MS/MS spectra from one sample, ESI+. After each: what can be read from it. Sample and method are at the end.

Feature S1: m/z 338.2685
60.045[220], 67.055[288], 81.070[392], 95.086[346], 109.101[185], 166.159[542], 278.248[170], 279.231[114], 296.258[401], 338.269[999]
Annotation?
Composition C20H36NO3+; not identified further. Estimated probability 1.00. It comes off at 4.7 min.
Fragment ions: 60.045 C2H6NO+; 67.055 C5H7+; 81.070 C6H9+; 95.086 C7H11+; 109.101 C8H13+; 166.159 C11H20N+; 278.248 C18H32NO+ loss of C2H4O2; 279.231 C18H31O2+ loss of C2H5NO; 296.258 C18H34NO2+ loss of C2H2O; 338.269 C20H36NO3+ (precursor)

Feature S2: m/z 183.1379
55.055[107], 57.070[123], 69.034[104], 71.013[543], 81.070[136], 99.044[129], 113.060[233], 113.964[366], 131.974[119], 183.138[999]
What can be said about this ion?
Likely formula C11H18O2 ([M+H]+, ion C11H19O2+). Estimated probability 0.94. It comes off at 4.7 min.
Fragment ions: 55.055 C4H7+; 57.070 C4H9+; 69.034 C4H5O+; 71.013 C3H3O2+; 81.070 C6H9+; 99.044 C5H7O2+ loss of C6H12; 113.060 C6H9O2+ loss of C5H10; 183.138 C11H19O2+ (precursor)

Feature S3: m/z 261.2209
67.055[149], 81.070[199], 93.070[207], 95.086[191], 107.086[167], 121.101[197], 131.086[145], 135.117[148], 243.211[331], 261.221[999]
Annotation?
Composition C18H29O+; not identified further. Estimated probability 1.00. It comes off at 4.8 min.
Fragment ions: 67.055 C5H7+; 81.070 C6H9+; 93.070 C7H9+; 95.086 C7H11+; 107.086 C8H11+; 121.101 C9H13+; 131.086 C10H11+; 135.117 C10H15+; 243.211 C18H27+ loss of H2O; 261.221 C18H29O+ (precursor)

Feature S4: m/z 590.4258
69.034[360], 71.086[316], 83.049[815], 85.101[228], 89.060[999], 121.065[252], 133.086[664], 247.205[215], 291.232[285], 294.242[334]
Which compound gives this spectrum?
Composition C31H60NO9+; not identified further. Estimated probability 0.99. It comes off at 4.8 min.
Fragment ions: 69.034 C4H5O+; 71.086 C5H11+; 83.049 C5H7O+; 85.101 C6H13+; 121.065 C8H9O+; 247.205 C17H27O+; 291.232 C19H31O2+; 294.242 C18H32NO2+

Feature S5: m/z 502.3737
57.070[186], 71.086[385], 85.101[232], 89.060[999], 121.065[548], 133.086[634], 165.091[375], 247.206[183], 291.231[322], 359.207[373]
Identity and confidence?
Composition C27H52NO7+; not identified further. Class: Benzene and substituted derivatives. Estimated probability 1.00. It comes off at 4.8 min.
Fragment ions: 57.070 C4H9+; 71.086 C5H11+; 85.101 C6H13+; 121.065 C8H9O+; 165.091 C10H13O2+; 247.206 C17H27O+; 359.207 C18H31O7+

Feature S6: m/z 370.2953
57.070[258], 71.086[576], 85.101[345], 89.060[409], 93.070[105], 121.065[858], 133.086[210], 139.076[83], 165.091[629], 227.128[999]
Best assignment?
Likely formula C21H36O4 ([M+NH4]+, ion C21H40NO4+). Class: Phenol ethers. Estimated probability 0.97. It comes off at 4.8 min.
Fragment ions: 57.070 C4H9+; 71.086 C5H11+; 85.101 C6H13+; 93.070 C7H9+; 121.065 C8H9O+; 139.076 C8H11O2+; 165.091 C10H13O2+; 227.128 C12H19O4+
Chance of each structure for C21H36O4 [M+NH4]+: CCCCCCC(C)(C)c1ccc(OCCOCCOCCO)cc1, p=0.30; none of these, p=0.70

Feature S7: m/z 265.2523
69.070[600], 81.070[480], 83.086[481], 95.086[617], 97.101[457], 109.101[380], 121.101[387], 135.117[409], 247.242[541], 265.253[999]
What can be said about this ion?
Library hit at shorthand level: FA 18:1 | C18H34O2 | [M+H-H2O]+. (fatty acid). It comes off at 4.8 min.
Fragment ions: 69.070 C5H9+; 81.070 C6H9+; 83.086 C6H11+; 95.086 C7H11+; 97.101 C7H13+; 109.101 C8H13+; 121.101 C9H13+; 135.117 C10H15+; 247.242 C18H31+ loss of H2O; 265.253 C18H33O+ (precursor)

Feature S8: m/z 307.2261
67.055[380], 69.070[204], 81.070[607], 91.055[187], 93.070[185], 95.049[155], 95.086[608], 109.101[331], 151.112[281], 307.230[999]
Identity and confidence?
Unknown. It comes off at 4.8 min.

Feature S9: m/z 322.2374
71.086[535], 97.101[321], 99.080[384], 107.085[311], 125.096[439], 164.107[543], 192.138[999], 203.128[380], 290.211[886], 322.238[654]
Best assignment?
Likely formula C19H31NO3 ([M+H]+, ion C19H32NO3+). Class: Organooxygen compounds. Estimated probability 0.96. It comes off at 4.8 min.
Fragment ions: 71.086 C5H11+; 97.101 C7H13+; 99.080 C6H11O+; 107.085 C8H11+; 125.096 C8H13O+; 164.107 C10H14NO+; 192.138 C12H18NO+; 290.211 C18H28NO2+ loss of CH4O; 322.238 C19H32NO3+ (precursor)

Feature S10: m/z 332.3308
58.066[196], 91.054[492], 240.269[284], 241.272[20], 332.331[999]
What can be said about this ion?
Composition C23H42N+; not identified further. Class: Benzene and substituted derivatives. Estimated probability 1.00. It comes off at 4.9 min.
Fragment ions: 58.066 C3H8N+; 91.054 C7H7+; 240.269 C16H34N+ loss of C7H8; 332.331 C23H42N+ (precursor)

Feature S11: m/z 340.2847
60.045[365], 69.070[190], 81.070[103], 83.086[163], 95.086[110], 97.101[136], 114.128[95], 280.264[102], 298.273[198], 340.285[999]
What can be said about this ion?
Likely formula C20H37NO3 ([M+H]+, ion C20H38NO3+). Class: Fatty Acyls. Estimated probability 0.77. It comes off at 4.9 min.
Fragment ions: 60.045 C2H6NO+; 69.070 C5H9+; 81.070 C6H9+; 83.086 C6H11+; 95.086 C7H11+; 97.101 C7H13+; 114.128 C7H16N+; 280.264 C18H34NO+ loss of C2H4O2; 298.273 C18H36NO2+ loss of C2H2O; 340.285 C20H38NO3+ (precursor)

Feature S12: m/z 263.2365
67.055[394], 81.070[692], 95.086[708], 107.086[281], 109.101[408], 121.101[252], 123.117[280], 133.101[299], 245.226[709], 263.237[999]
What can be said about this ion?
Composition C18H31O+; not identified further. Class: Fatty Acyls. Estimated probability 1.00. It comes off at 4.9 min.
Fragment ions: 67.055 C5H7+; 81.070 C6H9+; 95.086 C7H11+; 107.086 C8H11+; 109.101 C8H13+; 121.101 C9H13+; 123.117 C9H15+; 133.101 C10H13+; 245.226 C18H29+ loss of H2O; 263.237 C18H31O+ (precursor)

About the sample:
Source given for the study: environmental samples
Acquired on: Q Exactive
Preparation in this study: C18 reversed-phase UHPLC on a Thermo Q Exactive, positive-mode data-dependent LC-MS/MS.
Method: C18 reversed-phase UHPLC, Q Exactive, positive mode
Project: EMP 500 Metabolomics
